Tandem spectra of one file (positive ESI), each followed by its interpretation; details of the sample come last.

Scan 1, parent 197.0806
91.0542 999 C7H7+ (loss of C3H6O4)
93.0697 53
95.0490 40 C6H7O+ (loss of C4H6O3)
109.0646 47 C7H9O+ (loss of C3H4O3)
119.0490 114 C8H7O+ (loss of C2H6O3)
121.0646 34 C8H9O+ (loss of C2H4O3)
137.0596 76 C8H9O2+ (loss of C2H4O2)
147.0439 186 C9H7O2+ (loss of CH6O2)
151.0752 165 C9H11O2+ (loss of CH2O2)
Interpretation: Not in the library, but it fragments like 4-Hydroxyphenyllactic acid (CC(O)(C(=O)O)c1ccc(O)cc1) offset by +14.0157 = +CH2. That gives C10H12O4 ([M+H]+). The scaffold is a hypothesis. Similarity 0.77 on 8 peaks. Elutes at 2.6 min.

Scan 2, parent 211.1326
95.0491 833 C6H7O+ (loss of C6H12O2)
95.0854 341 C7H11+ (loss of C5H8O3)
105.0334 525 C7H5O+ (loss of C5H14O2)
107.0855 371 C8H11+ (loss of C4H8O3)
109.0647 530 C7H9O+ (loss of C5H10O2)
109.1011 327 C8H13+ (loss of C4H6O3)
135.0803 742 C9H11O+ (loss of C3H8O2)
135.1167 414 C10H15+ (loss of C2H4O3)
149.0596 999 C9H9O2+ (loss of C3H10O)
165.1272 576 C11H17O+ (loss of CH2O2)
Interpretation: The ion is best explained as C12H19O3+. Elutes at 3.0 min.

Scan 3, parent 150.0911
107.0728 104 C7H9N+•
120.0806 90 C8H10N+ (loss of CH2O)
121.0884 29
122.0963 327 C8H12N+ (loss of CO)
135.0676 41 C8H9NO+•
150.0912 999 C9H12NO+ (precursor)
Interpretation: Putatively 4-(Dimethylamino)benzaldehyde (C9H11NO, [M+H]+): CN(C)c1ccc(C=O)cc1 The isomer N-(2,4-Dimethylphenyl)formamide (Cc1ccc(NC=O)c(C)c1) fits about as well. Elutes at 3.0 min.

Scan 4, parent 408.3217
83.0604 20 C4H7N2+
95.0602 201 C5H7N2+
97.1011 19 C7H13+
112.0867 281 C5H10N3+
113.0707 73 C5H9N2O+
125.0960 16 C8H13O+
379.2946 19 C22H39N2O3+ (loss of CH3N)
390.3135 12
391.2948 67 C23H39N2O3+ (loss of NH3)
408.3215 999 C23H42N3O3+ (precursor)
Interpretation: Likely formula C23H41N3O3 ([M+H]+, ion C23H42N3O3+). Likely class: Fatty Acyls. (p = 0.82). Elutes at 3.1 min.
Structure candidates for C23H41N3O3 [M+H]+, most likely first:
O=C(O)CCCCCCCCCCCCCCCCC(=O)NCCc1cnc[nH]1 (in silico): 0.11
CCCCCCCCCCCCCCCCC(=O)NC(Cc1ncc[nH]1)C(=O)O: 0.09
2-(heptadecanoylamino)-3-(1H-imidazol-5-yl)propanoic acid, CCCCCCCCCCCCCCCCC(=O)NC(Cc1cnc[nH]1)C(=O)O (in silico): 0.03
other: 0.77

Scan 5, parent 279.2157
80.9479 604
81.0699 118 C6H9+ (loss of C8H22O5)
85.0648 211 C5H9O+ (loss of C9H22O4)
87.0804 999 C5H11O+ (loss of C9H20O4)
143.1063 142 C8H15O2+ (loss of C6H16O3)
145.1222 928 C8H17O2+ (loss of C6H14O3)
149.0231 323
203.1640 185 C11H23O3+ (loss of C3H8O2)
219.0569 171
279.2159 210 C14H31O5+ (precursor)
Interpretation: Likely formula C14H30O5 ([M+H]+, ion C14H31O5+). Likely class: Organooxygen compounds. (p = 0.94). Elutes at 3.2 min.
Structure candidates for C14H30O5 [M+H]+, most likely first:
CCOCC(C)OCC(C)OCC(C)OCC(C)O: 0.24
2-[2-[2-(2-ethoxypropoxy)propoxy]propoxy]propan-1-ol, CCOC(C)COC(C)COC(C)COC(C)CO: 0.03
other: 0.73

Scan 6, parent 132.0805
86.0964 104
88.0231 35
91.0541 442 C7H7+ (loss of C2H3N)
109.0647 151
117.0572 47 C8H7N+•
119.0603 38
132.0806 999 C9H10N+ (precursor)
Interpretation: Composition C9H10N+; not identified further. (p = 0.99). Elutes at 3.2 min.

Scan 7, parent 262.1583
115.0541 50 C9H7+ (loss of C10H13N)
153.0698 58 C12H9+ (loss of C7H11N)
191.0852 244 C15H11+ (loss of C4H9N)
203.0851 40 C16H11+ (loss of C3H9N)
205.1010 110 C16H13+ (loss of C3H7N)
215.0854 125
216.0932 486 C17H12+•
229.1010 73
231.1166 714 C18H15+ (loss of CH5N)
262.1586 999 C19H20N+ (precursor)
Interpretation: Composition C19H20N+; not identified further. Likely class: Dibenzocycloheptenes. (p = 1.00). Elutes at 3.3 min.

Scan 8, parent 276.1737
84.0807 113 C5H10N+ (loss of C15H12)
115.0540 24 C9H7+ (loss of C11H15N)
153.0696 25 C12H9+ (loss of C8H13N)
191.0852 113 C15H11+ (loss of C5H11N)
205.1009 97 C16H13+ (piece *C=C1c2ccccc2C=Cc2ccccc21)
215.0852 54
216.0931 224 C17H12+•
229.1009 31
231.1165 294 C18H15+ (loss of C2H7N)
276.1739 999 C20H22N+ (precursor)
Interpretation: [M+H]+, C20H21N, c1cccc2c1C(=CCCN(C)C)c1ccccc1C=C2, cyclobenzaprine [level 2] No standard was run, so an isomer is possible. Compound class: Benzenoids / Dibenzocycloheptenes. Elutes at 3.4 min.

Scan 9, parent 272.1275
98.0601 58 C5H8NO+ (loss of C11H10O2)
115.0542 40 C9H7+ (loss of C7H11NO3)
135.0440 270 C8H7O2+ (loss of C8H11NO)
143.0491 53 C10H7O+ (loss of C6H11NO2)
171.0441 57 C11H7O2+ (loss of C5H11NO)
173.0596 53 C11H9O2+ (loss of C5H9NO)
201.0545 999 C12H9O3+ (loss of C4H9N)
255.2511 97
272.1277 757 C16H18NO3+ (precursor)
Interpretation: Tentative: Piperyline (C16H17NO3, [M+H]+), O=C(C=CC=Cc1ccc2c(c1)OCO2)N1CCCC1, or a close isomer. (Organoheterocyclic compounds > Benzodioxoles). Elutes at 3.9 min.

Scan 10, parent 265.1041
97.0648 26 C6H9O+ (loss of C6H9NaO4)
111.0804 26 C7H11O+ (loss of C5H7NaO4)
133.0649 430 C9H9O+ (loss of C3H9NaO4)
137.0969 21 C9H13O+ (loss of C3H5NaO4)
219.0909 210
219.1747 30
237.1004 199
247.1325 26
265.1043 999 C12H18NaO5+ (precursor)
Interpretation: Composition C12H18NaO5+; not identified further. This ion alone may not settle the call. (p = 0.92). Elutes at 3.9 min.

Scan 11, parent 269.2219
81.0700 70 C6H9+ (loss of C9H20N2O2)
84.0808 172 C5H10N+ (loss of C10H19NO2)
95.0854 61 C7H11+ (loss of C8H18N2O2)
99.0804 211 C6H11O+ (loss of C9H18N2O)
109.1010 53 C8H13+ (loss of C7H16N2O2)
123.1164 53 C9H15+ (loss of C6H14N2O2)
129.1021 999 C6H13N2O+ (loss of C9H16O)
135.1168 123 C10H15+ (loss of C5H14N2O2)
251.1639 59
251.1995 157
Interpretation: Composition C15H29N2O2+; not identified further. Likely class: Carboxylic acids and derivatives. (p = 0.91). Elutes at 4.0 min.
Structure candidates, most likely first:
Lys-C9:0, CCCCCCCCC(=O)NC(CCCCN)C(=O)O as [M+H-H2O]+ (in silico): 0.14
N-(2-oxoazepan-3-yl)nonanamide, CCCCCCCCC(=O)NC1CCCCNC1=O as [M+H]+: 0.03
other: 0.83

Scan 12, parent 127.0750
81.0447 22
81.0699 51 C6H9+ (loss of CH2O2)
82.0653 64
83.0492 430 C5H7O+ (loss of C2H4O)
84.9596 184
85.9631 79
86.0600 26
99.0917 56
102.9702 26
127.0753 999 C7H11O2+ (precursor)
Interpretation: Composition C7H11O2+; not identified further. (p = 0.97). Elutes at 4.1 min.
Structure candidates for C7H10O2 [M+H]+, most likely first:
ethenyl 3-methylbut-2-enoate, C=COC(=O)C=C(C)C: 0.06
6-heptynoic acid, C#CCCCCC(=O)O: 0.05
other: 0.89

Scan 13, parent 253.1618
95.0855 179 C7H11+ (loss of C8H14OS)
105.0699 187 C8H9+ (loss of C7H16OS)
107.0855 137 C8H11+ (loss of C7H14OS)
109.1012 153 C8H13+ (loss of C7H12OS)
119.0854 200 C9H11+ (loss of C6H14OS)
121.1011 145 C9H13+ (loss of C6H12OS)
133.1012 157 C10H13+ (loss of C5H12OS)
147.1167 360 C11H15+ (loss of C4H10OS)
203.1794 236 C15H23+ (loss of H2OS)
253.1620 999 C15H25OS+ (precursor)
Interpretation: Tentative composition C15H25OS+. (p = 0.58). Elutes at 4.4 min.

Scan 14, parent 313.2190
81.0700 179 C6H9+
83.0856 51 C6H11+
87.0263 196 C4H7S+
95.0854 166 C7H11+
109.1011 89 C8H13+
129.0731 51 C7H13S+ (loss of C11H20O2)
137.0418 53 C8H9S+ (loss of C10H24O2)
211.1151 69 C12H19OS+ (loss of C6H14O)
295.2078 182 C18H31OS+ (loss of H2O)
313.2191 999 C18H33O2S+ (precursor)
Interpretation: Level 4: C18H33O2S+. Elutes at 4.6 min.

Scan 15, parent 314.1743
86.0965 320 C5H12N+
103.0542 106 C8H7+
112.0757 508 C6H10NO+
131.0491 833 C9H7O+ (loss of C10H17NO2)
135.0441 118 C8H7O2+ (loss of C11H17NO)
161.0597 571 C10H9O2+ (loss of C9H15NO)
201.0923 119
228.0737 118
229.0752 192
314.1745 999 C19H24NO3+ (precursor)
Interpretation: Composition C19H24NO3+; not identified further. (p = 1.00). Elutes at 4.7 min.

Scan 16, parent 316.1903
84.0808 68 C5H10N+
86.0965 899 C5H12N+
112.0756 214 C6H10NO+
135.0439 999 C8H7O2+ (loss of C11H19NO)
168.1380 59
187.0752 59 C12H11O2+ (loss of C7H15NO)
194.1538 142 C12H20NO+ (loss of C7H6O2)
213.0905 149 C14H13O2+ (loss of C5H13NO)
231.1015 137 C14H15O3+ (loss of C5H11N)
316.1903 879 C19H26NO3+ (precursor)
Interpretation: Level 3: C19H25NO3 | [M+H]+ | piperettine or isomer | O1COc2ccc(C=CCCCCC(=O)N3CCCCC3)cc21. Elutes at 4.8 min.

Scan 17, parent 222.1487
137.0470 176 C7H7NO2+•
138.0547 21
152.0705 600 C8H10NO2+ (loss of C5H10)
222.1488 999 C13H20NO2+ (precursor)
Interpretation: Composition C13H20NO2+; not identified further. (p = 1.00). Elutes at 4.9 min.

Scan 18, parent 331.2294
81.0699 596 C6H9+
87.0263 999 C4H7S+
93.0698 246 C7H9+
95.0854 544 C7H11+
107.0854 228 C8H11+
109.1011 293 C8H13+
121.1010 209 C9H13+
157.1044 406 C9H17S+ (loss of C9H18O3)
295.2082 672 C18H31OS+ (loss of 2 H2O)
313.2186 663 C18H33O2S+ (loss of H2O)
Interpretation: Best formula C18H34O3S as [M+H]+; not identified further. Elutes at 5.1 min.

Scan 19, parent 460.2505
81.0699 460 C6H9+
95.0854 550 C7H11+
109.1010 218 C8H13+
119.0854 428 C9H11+
155.0887 476 C9H15S+
164.0162 942 C8H6NOS+
216.1382 215 C14H18NO+
270.1483 637 C17H20NO2+ (loss of C9H18O2S)
279.2313 999 C18H31O2+ (loss of C8H7NO2S)
424.2295 383 C26H34NO2S+ (loss of 2 H2O)
Interpretation: C26H38NO4S+ fits the precursor and fragments; [M+H]+ of C26H37NO4S. Structure not assigned. Elutes at 5.3 min.

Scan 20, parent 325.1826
81.0700 44 C6H9+
97.0106 76 C5H5S+
99.0803 232 C6H11O+
129.1021 41
139.0210 92 C7H7OS+ (loss of C11H22O2)
191.0887 40 C12H15S+ (loss of C6H14O3)
195.0836 128 C11H15OS+ (loss of C7H14O2)
209.0993 999 C12H17OS+ (loss of C6H12O2)
307.1718 152 C18H27O2S+ (loss of H2O)
325.1822 248 C18H29O3S+ (precursor)
Interpretation: Composition C18H29O3S+; not identified further. (p = 0.93). Elutes at 5.4 min.

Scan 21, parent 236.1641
151.0627 235 C8H9NO2+•
166.0861 500 C9H12NO2+ (loss of C5H10)
221.1410 22
236.1643 999 C14H22NO2+ (precursor)
Interpretation: Composition C14H22NO2+; not identified further. Likely class: Benzene and substituted derivatives. (p = 1.00). Elutes at 5.4 min.

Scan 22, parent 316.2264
127.0753 843 C7H11O2+ (loss of C13H19N)
155.0854 187 C12H11+ (loss of C8H19NO2)
155.1060 119 C9H15O2+ (loss of C11H15N)
195.1740 86 C13H23O+ (loss of C7H7NO)
197.1329 92 C15H17+ (loss of C5H13NO2)
211.1479 627 C16H19+ (loss of C4H11NO2)
253.1947 921 C19H25+ (loss of CH5NO2)
288.2329 104 C19H30NO+ (loss of CO)
299.1997 530 C20H27O2+ (loss of NH3)
316.2269 999 C20H30NO2+ (precursor)
Interpretation: Composition C20H30NO2+; not identified further. (p = 1.00). Elutes at 5.4 min.

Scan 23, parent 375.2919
81.0700 105 C6H9+
83.0856 121 C6H11+
93.0368 999 C3H9OS+
95.0854 110 C7H11+
97.1011 115 C7H13+
135.1167 104 C10H15+
247.2413 138 C18H31+ (loss of C3H12O3S)
265.2519 132 C18H33O+ (loss of C3H10O2S)
357.2819 172 C21H41O2S+ (loss of H2O)
375.2918 123 C21H43O3S+ (precursor)
Interpretation: Best formula C21H42O3S as [M+H]+; not identified further. Elutes at 5.5 min.

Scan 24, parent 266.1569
88.0215 118 C3H6NS+ (loss of C12H18O)
100.0756 999 C5H10NO+ (loss of C10H14S)
116.0529 317 C5H10NS+ (loss of C10H14O)
224.1107 318 C12H18NOS+ (loss of C3H6)
266.1562 391 C15H24NOS+ (precursor)
Interpretation: Likely formula C15H23NOS ([M+H]+, ion C15H24NOS+). (p = 0.74). Elutes at 5.7 min.

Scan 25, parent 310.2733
81.0701 90 C6H9+
95.0855 151 C7H11+
109.1009 91 C8H13+
135.1166 88 C10H15+ (loss of C9H21NO2)
149.1329 82 C11H17+ (loss of C8H19NO2)
201.1637 180
231.2108 140 C17H27+ (loss of C2H9NO2)
257.2263 999 C19H29+ (loss of 2 H2O + NH3)
275.2366 609 C19H31O+ (loss of H2O + NH3)
293.2470 395 C19H33O2+ (loss of NH3)
Interpretation: Composition C19H36NO2+; not identified further. (p = 1.00). Elutes at 5.8 min.

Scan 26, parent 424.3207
81.0701 70 C6H9+
93.0698 87 C7H9+
95.0855 75 C7H11+
119.0855 71 C9H11+
121.0647 999 C8H9O+
121.1012 76 C9H13+
133.1013 59 C10H13+
138.0913 248 C8H12NO+
203.1790 62 C15H23+
424.3242 67 C28H42NO2+ (precursor)
Interpretation: Composition C28H42NO2+; not identified further. Likely class: Phenols. (p = 1.00). Elutes at 6.2 min.

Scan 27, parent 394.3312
81.0699 74 C6H9+
83.0857 31 C6H11+
86.0965 999 C5H12N+
95.0855 36 C7H11+
109.1013 62 C8H13+
132.1018 760 C6H14NO2+
326.2145 604
348.3260 56
394.3360 51 C24H44NO3+ (precursor)
Interpretation: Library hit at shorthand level: FA 18:2 amide of leucine | C24H43NO3 | [M+H]+. (N-acyl amide). Elutes at 6.4 min.

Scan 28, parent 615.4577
81.0699 44 C6H9+
83.0856 47 C6H11+
235.1299 196 C12H20NaO3+
245.2264 45 C18H29+
263.2371 59 C18H31O+
297.2241 468
303.2285 47 C18H32NaO2+
335.2189 617 C18H32NaO4+
337.2346 86 C18H34NaO4+
615.4588 999 C36H64NaO6+ (precursor)
Interpretation: Likely formula C36H64O6 ([M+Na]+, ion C36H64NaO6+). Likely class: Fatty Acyls. (p = 0.97). Elutes at 7.2 min.

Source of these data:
Sample origin: Homo sapiens
Instrument: Q Exactive
Study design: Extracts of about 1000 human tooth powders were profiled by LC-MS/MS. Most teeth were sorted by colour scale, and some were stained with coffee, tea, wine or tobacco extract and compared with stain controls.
Sample: extract: methanol-water (1:1); clinical group: no disease reported; method: C18 reverse phase, ESI positive, Q Exactive; material: tooth powder
Data set: phase2 1000 teeth
